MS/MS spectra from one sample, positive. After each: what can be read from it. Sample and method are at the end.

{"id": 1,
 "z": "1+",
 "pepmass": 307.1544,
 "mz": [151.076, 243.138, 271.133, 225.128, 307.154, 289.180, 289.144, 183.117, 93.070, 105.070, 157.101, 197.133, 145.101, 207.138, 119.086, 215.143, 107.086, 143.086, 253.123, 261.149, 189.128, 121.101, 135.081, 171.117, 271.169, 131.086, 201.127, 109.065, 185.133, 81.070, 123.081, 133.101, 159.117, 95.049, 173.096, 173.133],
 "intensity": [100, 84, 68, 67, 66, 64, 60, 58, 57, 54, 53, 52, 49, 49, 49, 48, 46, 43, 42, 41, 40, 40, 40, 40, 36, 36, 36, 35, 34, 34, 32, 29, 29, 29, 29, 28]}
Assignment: Ion formula C17H23O5+; adduct and structure open. (p = 1.00). Observed at 404 s.
Peak formulas, by exact mass: 307.154 precursor; 289.144 C17H21O4+ (H2O lost); 271.133 C17H19O3+ (2 H2O lost); 261.149 C16H21O3+ (CH2O2 lost); 253.123 C17H17O2+ (3 H2O lost); 243.138 C16H19O2+ (CH2O2 + H2O lost); 225.128 C16H17O+ (CH6O4 lost); 215.143 C15H19O+ (C2H4O4 lost); 207.138 C13H19O2+; 201.127 C14H17O+; 197.133 C15H17+; 189.128 C13H17O+; 185.133 C14H17+; 183.117 C14H15+; 173.133 C13H17+; 173.096 C12H13O+; 171.117 C13H15+; 159.117 C12H15+; 157.101 C12H13+; 151.076 C9H11O2+; 143.086 C11H11+; 135.081 C9H11O+; 131.086 C10H11+; 123.081 C8H11O+; 119.086 C9H11+; 109.065 C7H9O+; 107.086 C8H11+; 105.070 C8H9+; 95.049 C6H7O+; 93.070 C7H9+; 81.070 C6H9+

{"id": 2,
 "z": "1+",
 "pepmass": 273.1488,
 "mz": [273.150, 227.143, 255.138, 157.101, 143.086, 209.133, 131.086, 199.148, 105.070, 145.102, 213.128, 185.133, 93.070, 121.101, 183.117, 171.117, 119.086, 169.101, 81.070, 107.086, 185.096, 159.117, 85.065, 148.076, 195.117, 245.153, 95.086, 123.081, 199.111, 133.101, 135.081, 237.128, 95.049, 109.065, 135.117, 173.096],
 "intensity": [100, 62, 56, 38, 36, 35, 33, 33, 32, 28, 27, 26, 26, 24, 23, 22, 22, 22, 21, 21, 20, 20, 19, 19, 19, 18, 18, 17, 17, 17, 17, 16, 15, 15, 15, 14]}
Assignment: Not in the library, but it fragments like 7alpha-Hydroxydehydrocostus lactone (C=C1CCC2(O)C(=C)C(=O)OC2C2C(=C)CCC12) offset by +26.0157 = +C2H2. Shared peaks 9, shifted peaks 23. Formula C17H20O3, [M+H]+. Treat the relationship as a lead only. Observed at 405 s.
Peak formulas, by exact mass: 273.150 precursor; 255.138 C17H19O2+ (H2O lost); 245.153 C16H21O2+ (CO lost); 237.128 C17H17O+ (2 H2O lost); 227.143 C16H19O+ (CH2O2 lost); 213.128 C15H17O+ (C2H4O2 lost); 209.133 C16H17+ (CH2O2 + H2O lost); 199.148 C15H19+ (C2H2O3 lost); 199.111 C14H15O+ (C3H6O2 lost); 185.133 C14H17+ (C3H4O3 lost); 185.096 C13H13O+ (C4H8O2 lost); 183.117 C14H15+ (C3H6O3 lost); 173.096 C12H13O+; 171.117 C13H15+; 169.101 C13H13+; 159.117 C12H15+; 157.101 C12H13+; 143.086 C11H11+; 135.117 C10H15+; 135.081 C9H11O+; 131.086 C10H11+; 123.081 C8H11O+; 119.086 C9H11+; 109.065 C7H9O+; 107.086 C8H11+; 105.070 C8H9+; 95.086 C7H11+; 95.049 C6H7O+; 93.070 C7H9+; 81.070 C6H9+

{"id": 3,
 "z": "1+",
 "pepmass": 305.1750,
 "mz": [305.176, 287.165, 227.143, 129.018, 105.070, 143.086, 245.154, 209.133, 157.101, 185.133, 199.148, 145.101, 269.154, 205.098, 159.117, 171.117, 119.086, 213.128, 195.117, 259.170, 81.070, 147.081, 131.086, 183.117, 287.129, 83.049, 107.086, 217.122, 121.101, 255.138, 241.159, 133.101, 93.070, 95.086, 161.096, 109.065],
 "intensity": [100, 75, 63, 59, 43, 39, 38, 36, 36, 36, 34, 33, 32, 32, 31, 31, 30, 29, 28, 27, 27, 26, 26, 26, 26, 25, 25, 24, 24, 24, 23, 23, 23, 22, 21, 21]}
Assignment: Ion formula C18H25O4+; adduct and structure open. (p = 1.00). Observed at 406 s.
Peak formulas, by exact mass: 305.176 precursor; 287.165 C18H23O3+ (H2O lost); 269.154 C18H21O2+ (2 H2O lost); 259.170 C17H23O2+ (CH2O2 lost); 255.138 C17H19O2+ (CH6O2 lost); 245.154 C16H21O2+ (C2H4O2 lost); 241.159 C17H21O+ (CH2O2 + H2O lost); 227.143 C16H19O+ (C2H6O3 lost); 217.122 C14H17O2+ (C4H8O2 lost); 213.128 C15H17O+ (C3H8O3 lost); 209.133 C16H17+ (C2H8O4 lost); 199.148 C15H19+; 195.117 C15H15+; 185.133 C14H17+; 183.117 C14H15+; 171.117 C13H15+; 161.096 C11H13O+; 159.117 C12H15+; 157.101 C12H13+; 147.081 C10H11O+; 143.086 C11H11+; 131.086 C10H11+; 129.018 C5H5O4+; 119.086 C9H11+; 109.065 C7H9O+; 107.086 C8H11+; 105.070 C8H9+; 95.086 C7H11+; 93.070 C7H9+; 83.049 C5H7O+; 81.070 C6H9+

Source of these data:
Source given for the study: environmental samples
Mass spectrometer: Q Exactive
Study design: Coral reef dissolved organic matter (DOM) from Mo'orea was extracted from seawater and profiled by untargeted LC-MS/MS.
Material: seawater DOM (PPL extract)
Method: Q Exactive LC-MS/MS, PPL extract
Setting: coral reef, Mo'orea
Dataset: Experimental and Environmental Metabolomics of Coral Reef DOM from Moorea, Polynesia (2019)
